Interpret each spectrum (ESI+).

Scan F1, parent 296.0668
104.1069 <1.00> [C5H14NO+ choline]
86.0975 <0.27>
236.9911 <0.26> [C5H11KO6P+ from *CCOP(=O)([O-])OCC(O)CO]
170.0330 <0.12>
296.0677 <0.08> [precursor]
148.0034 <0.08>
148.0596 <0.08>
184.0714 <0.06>
181.9814 <0.05>
196.8769 <0.05>
-> [M+K]+ of C8H20NO6P: Glycero-3-phosphocholine, C[N+](C)(C)CCOP(=O)([O-])OCC(O)CO. Class: Glycerophospholipids. Retention 0.3 min.
Chance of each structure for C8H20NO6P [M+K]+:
- 93% Glycero-3-phosphocholine, C[N+](C)(C)CCOP(=O)([O-])OCC(O)CO
- 7% something else

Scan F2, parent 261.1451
85.0291 <1.00> [C4H5O2+]
86.0965 <0.75> [C5H12N+]
144.1014 <0.32> [C7H14NO2+]
130.0494 <0.25> [C5H8NO3+]
148.0587 <0.18>
145.0487 <0.17> [C6H9O4+]
70.0659 <0.15> [C4H8N+]
84.0436 <0.11> [C4H6NO+]
129.0792 <0.07>
102.0560 <0.06>
127.0473 <0.06>
233.1281 <0.05>
-> The ion is C11H21N2O5+. Class: Carboxylic acids and derivatives. May be an in-source fragment. Retention 0.4 min.

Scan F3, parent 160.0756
120.0806 <1.00>
103.0544 <0.74> [C8H7+ (C2H3NO lost)]
70.0646 <0.24>
91.0529 <0.10>
104.0570 <0.07>
115.0553 <0.07>
160.0759 <0.06> [precursor]
119.0711 <0.06>
117.0581 <0.05>
142.0661 <0.05>
132.0825 <0.05>
105.0456 <0.05>
121.0838 <0.05>
130.0638 <0.04>
118.0656 <0.04>
143.0731 <0.03>
-> The ion is C10H10NO+. Retention 0.5 min.

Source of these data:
Sample origin: Mus musculus
Mass spectrometer: impact
Preparation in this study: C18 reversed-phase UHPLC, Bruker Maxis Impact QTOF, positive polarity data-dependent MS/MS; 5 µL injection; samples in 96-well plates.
Sample: method: C18 RP-UHPLC, Bruker Maxis Impact, positive mode LC-MS/MS
Tags: GNPS, Metabolomics, mus musculus
